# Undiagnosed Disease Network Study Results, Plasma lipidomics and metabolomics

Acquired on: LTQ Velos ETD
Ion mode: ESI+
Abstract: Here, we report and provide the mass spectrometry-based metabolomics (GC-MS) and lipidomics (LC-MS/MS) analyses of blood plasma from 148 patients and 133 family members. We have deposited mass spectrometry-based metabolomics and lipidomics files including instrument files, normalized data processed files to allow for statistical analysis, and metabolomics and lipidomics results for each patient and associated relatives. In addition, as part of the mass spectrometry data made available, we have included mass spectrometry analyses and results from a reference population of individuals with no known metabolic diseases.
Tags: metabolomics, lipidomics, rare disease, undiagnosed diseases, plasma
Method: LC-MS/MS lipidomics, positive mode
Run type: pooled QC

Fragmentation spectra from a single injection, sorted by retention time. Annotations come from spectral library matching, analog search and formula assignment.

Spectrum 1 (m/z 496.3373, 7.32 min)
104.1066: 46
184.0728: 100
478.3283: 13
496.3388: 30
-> Level 3: LPC 16:0 | C24H50NO7P | [M+H]+.
Peak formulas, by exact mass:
- 496.3388 C24H51NO7P+ (precursor)
- 478.3283 C24H49NO6P+ (H2O lost)
- 184.0728 C5H15NO4P+
- 104.1066 C5H14NO+

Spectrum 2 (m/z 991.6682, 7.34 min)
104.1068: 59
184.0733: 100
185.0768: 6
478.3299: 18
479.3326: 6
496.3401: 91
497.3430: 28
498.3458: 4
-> Composition C48H101N2O14P2+; not identified further. Likely class: Glycerophospholipids.
Peak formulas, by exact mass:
- 496.3401 C31H46NO4+
- 478.3299 C31H44NO3+
- 184.0733 C5H15NO4P+
- 104.1068 C5H14NO+

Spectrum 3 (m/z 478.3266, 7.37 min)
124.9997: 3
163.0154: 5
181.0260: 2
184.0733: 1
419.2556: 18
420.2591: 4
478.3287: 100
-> Composition C24H49NO6P+; not identified further. Likely class: Glycerophospholipids.
Peak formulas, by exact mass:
- 478.3287 C24H49NO6P+ (precursor)
- 419.2556 C21H40O6P+ (C3H9N lost)
- 184.0733 C5H15NO4P+
- 181.0260 C5H10O5P+
- 163.0154 C5H8O4P+
- 124.9997 C2H6O4P+

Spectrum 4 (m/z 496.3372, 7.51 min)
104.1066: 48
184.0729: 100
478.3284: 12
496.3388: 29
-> Lipid: LPC 16:0 (C24H50NO7P, [M+H]+). The spectrum gives chain length, not branching or attachment site.
Peak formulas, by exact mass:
- 496.3388 C24H51NO7P+ (precursor)
- 478.3284 C24H49NO6P+ (H2O lost)
- 184.0729 C5H15NO4P+
- 104.1066 C5H14NO+

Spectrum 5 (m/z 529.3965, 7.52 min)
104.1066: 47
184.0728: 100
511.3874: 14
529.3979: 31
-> Formula only (level 4): ion C32H53N2O4+; adduct uncertain.
Peak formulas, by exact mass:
- 529.3979 C32H53N2O4+ (precursor)
- 511.3874 C32H51N2O3+ (H2O lost)
- 184.0728 C9H12O4+•
- 104.1066 C5H14NO+

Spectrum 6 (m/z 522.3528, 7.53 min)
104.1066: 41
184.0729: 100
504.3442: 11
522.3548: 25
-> [M+H]+ of LPC 18:1, C26H52NO7P (rule-based lipid annotation). The chain is known only by its carbons and double bonds.
Peak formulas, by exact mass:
- 522.3548 C26H53NO7P+ (precursor)
- 504.3442 C26H51NO6P+ (H2O lost)
- 184.0729 C5H15NO4P+
- 104.1066 C5H14NO+

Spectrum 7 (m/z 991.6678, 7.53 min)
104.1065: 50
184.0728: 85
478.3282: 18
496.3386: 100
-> Composition C48H101N2O14P2+; not identified further. Likely class: Glycerophospholipids.
Peak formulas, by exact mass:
- 496.3386 C24H51NO7P+
- 478.3282 C24H49NO6P+
- 184.0728 C5H15NO4P+
- 104.1065 C5H14NO+

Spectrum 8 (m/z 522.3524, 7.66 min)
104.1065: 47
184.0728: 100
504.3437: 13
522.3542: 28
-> LPC 18:1, C26H52NO7P, [M+H]+; lysophosphatidylcholine by its class-specific fragments.
Peak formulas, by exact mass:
- 522.3542 C26H53NO7P+ (precursor)
- 504.3437 C26H51NO6P+ (H2O lost)
- 184.0728 C5H15NO4P+
- 104.1065 C5H14NO+

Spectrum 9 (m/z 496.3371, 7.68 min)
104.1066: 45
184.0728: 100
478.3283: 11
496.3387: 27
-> [M+H]+ of LPC 16:0, C24H50NO7P (rule-based lipid annotation).
Peak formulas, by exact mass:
- 496.3387 C24H51NO7P+ (precursor)
- 478.3283 C24H49NO6P+ (H2O lost)
- 184.0728 C5H15NO4P+
- 104.1066 C5H14NO+

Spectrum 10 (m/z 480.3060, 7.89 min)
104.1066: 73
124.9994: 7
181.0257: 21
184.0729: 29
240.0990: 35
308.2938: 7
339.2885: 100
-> Composition C23H47NO7P+; not identified further. Likely class: Glycerophospholipids.
Peak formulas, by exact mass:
- 339.2885 C21H39O3+ (C2H8NO4P lost)
- 308.2938 C20H38NO+ (C3H9O6P lost)
- 240.0990 C8H19NO5P+
- 184.0729 C5H15NO4P+
- 181.0257 C5H10O5P+
- 124.9994 C2H6O4P+
- 104.1066 C5H14NO+

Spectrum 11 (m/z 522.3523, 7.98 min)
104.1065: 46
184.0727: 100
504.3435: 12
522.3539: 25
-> LPC 18:1, C26H52NO7P, [M+H]+; lysophosphatidylcholine by its class-specific fragments. Double-bond position and branching are not determined.
Peak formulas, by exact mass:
- 522.3539 C26H53NO7P+ (precursor)
- 504.3435 C26H51NO6P+ (H2O lost)
- 184.0727 C5H15NO4P+
- 104.1065 C5H14NO+

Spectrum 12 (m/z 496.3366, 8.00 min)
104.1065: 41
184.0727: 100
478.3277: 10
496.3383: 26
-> LPC 16:0, C24H50NO7P, [M+H]+; lysophosphatidylcholine by its class-specific fragments. The spectrum gives chain length, not branching or attachment site.
Peak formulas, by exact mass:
- 496.3383 C24H51NO7P+ (precursor)
- 478.3277 C24H49NO6P+ (H2O lost)
- 184.0727 C5H15NO4P+
- 104.1065 C5H14NO+

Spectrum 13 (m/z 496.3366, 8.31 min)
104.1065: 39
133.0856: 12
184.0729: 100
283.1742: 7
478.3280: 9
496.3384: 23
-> Fragments are those of a lysophosphatidylcholine. Mass fits LPC 16:0, C24H50NO7P, as [M+H]+. The spectrum gives chain length, not branching or attachment site.
Peak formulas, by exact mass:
- 496.3384 C24H51NO7P+ (precursor)
- 478.3280 C24H49NO6P+ (H2O lost)
- 184.0729 C5H15NO4P+
- 104.1065 C5H14NO+

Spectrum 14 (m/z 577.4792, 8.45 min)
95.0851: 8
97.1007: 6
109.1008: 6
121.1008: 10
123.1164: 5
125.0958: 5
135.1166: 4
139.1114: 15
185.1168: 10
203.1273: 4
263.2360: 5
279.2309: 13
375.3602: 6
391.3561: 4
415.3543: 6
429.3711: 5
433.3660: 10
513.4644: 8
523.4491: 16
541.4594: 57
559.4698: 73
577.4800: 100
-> Composition C36H65O5+; not identified further.
Peak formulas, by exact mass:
- 577.4800 C36H65O5+ (precursor)
- 559.4698 C36H63O4+ (H2O lost)
- 541.4594 C36H61O3+ (2 H2O lost)
- 523.4491 C36H59O2+ (3 H2O lost)
- 513.4644 C35H61O2+ (CH2O2 + H2O lost)
- 433.3660 C28H49O3+ (C8H16O2 lost)
- 429.3711 C29H49O2+ (C7H16O3 lost)
- 391.3561 C26H47O2+ (C10H18O3 lost)
- 375.3602 C26H47O+
- 279.2309 C18H31O2+
- 263.2360 C18H31O+
- 203.1273 C10H19O4+
- 185.1168 C10H17O3+
- 139.1114 C9H15O+
- 135.1166 C10H15+
- 125.0958 C8H13O+
- 123.1164 C9H15+
- 121.1008 C9H13+
- 109.1008 C8H13+
- 97.1007 C7H13+
- 95.0851 C7H11+

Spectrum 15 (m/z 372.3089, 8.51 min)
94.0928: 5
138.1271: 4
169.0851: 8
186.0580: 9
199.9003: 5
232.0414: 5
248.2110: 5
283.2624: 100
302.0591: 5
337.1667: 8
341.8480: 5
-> Composition C21H42NO4+; not identified further. Likely class: Fatty Acyls.
Peak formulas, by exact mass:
- 283.2624 C18H35O2+ (C3H7NO2 lost)
- 169.0851 C9H13O3+
- 138.1271 C9H16N+

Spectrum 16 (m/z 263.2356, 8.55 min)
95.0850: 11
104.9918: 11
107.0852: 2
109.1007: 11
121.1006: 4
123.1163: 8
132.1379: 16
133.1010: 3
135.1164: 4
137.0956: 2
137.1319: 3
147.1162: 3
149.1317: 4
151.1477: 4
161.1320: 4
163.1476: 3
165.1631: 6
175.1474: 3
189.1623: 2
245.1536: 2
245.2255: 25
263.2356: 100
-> Composition C18H31O+; not identified further.
Peak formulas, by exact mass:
- 263.2356 C18H31O+ (precursor)
- 245.2255 C18H29+ (H2O lost)
- 189.1623 C14H21+ (C4H10O lost)
- 175.1474 C13H19+ (C5H12O lost)
- 165.1631 C12H21+ (C6H10O lost)
- 163.1476 C12H19+ (C6H12O lost)
- 161.1320 C12H17+ (C6H14O lost)
- 151.1477 C11H19+ (C7H12O lost)
- 149.1317 C11H17+ (C7H14O lost)
- 147.1162 C11H15+ (C7H16O lost)
- 137.1319 C10H17+ (C8H14O lost)
- 137.0956 C9H13O+ (C9H18 lost)
- 135.1164 C10H15+ (C8H16O lost)
- 133.1010 C10H13+ (C8H18O lost)
- 123.1163 C9H15+ (C9H16O lost)
- 121.1006 C9H13+ (C9H18O lost)
- 109.1007 C8H13+ (C10H18O lost)
- 107.0852 C8H11+ (C10H20O lost)
- 95.0850 C7H11+ (C11H20O lost)

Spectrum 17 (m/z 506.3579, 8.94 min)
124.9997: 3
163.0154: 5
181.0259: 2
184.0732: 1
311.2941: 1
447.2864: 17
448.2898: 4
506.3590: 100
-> C26H52NO6P, seen as [M+H]+: LPC O-18:2. The chain is known only by its carbons and double bonds. Class: ether lysophosphatidylcholine.
Peak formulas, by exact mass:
- 506.3590 C26H53NO6P+ (precursor)
- 447.2864 C23H44O6P+ (C3H9N lost)
- 184.0732 C5H15NO4P+
- 181.0259 C5H10O5P+
- 163.0154 C5H8O4P+
- 124.9997 C2H6O4P+

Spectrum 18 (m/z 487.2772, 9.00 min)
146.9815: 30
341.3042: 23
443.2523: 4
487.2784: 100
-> Ion C23H45NaO7P+, likely [M+Na]+ of C23H45O7P; structure open. Likely class: Glycerophospholipids.
Candidates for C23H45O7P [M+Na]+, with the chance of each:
- CCCCCCCCCCCCCCCCCC(=O)OCC(O)COP1(=O)OCCO1 (in silico) 19%
- something else 81%
Peak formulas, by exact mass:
- 487.2784 C23H45NaO7P+ (precursor)
- 443.2523 C21H41NaO6P+ (C2H4O lost)
- 341.3042 C21H41O3+ (C2H4NaO4P lost)
- 146.9815 C2H5NaO4P+

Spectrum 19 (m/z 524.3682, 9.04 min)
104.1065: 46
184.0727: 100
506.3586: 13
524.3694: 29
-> [M+H]+ of LPC 18:0, C26H54NO7P (rule-based lipid annotation). The spectrum gives chain length, not branching or attachment site.
Peak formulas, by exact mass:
- 524.3694 C26H55NO7P+ (precursor)
- 506.3586 C26H53NO6P+ (H2O lost)
- 184.0727 C5H15NO4P+
- 104.1065 C5H14NO+

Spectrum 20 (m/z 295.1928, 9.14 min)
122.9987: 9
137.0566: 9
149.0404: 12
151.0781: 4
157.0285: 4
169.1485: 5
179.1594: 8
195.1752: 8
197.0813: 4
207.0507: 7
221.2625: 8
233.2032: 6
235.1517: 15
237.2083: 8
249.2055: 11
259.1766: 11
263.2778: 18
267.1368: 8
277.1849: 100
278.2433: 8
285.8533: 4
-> Unknown.
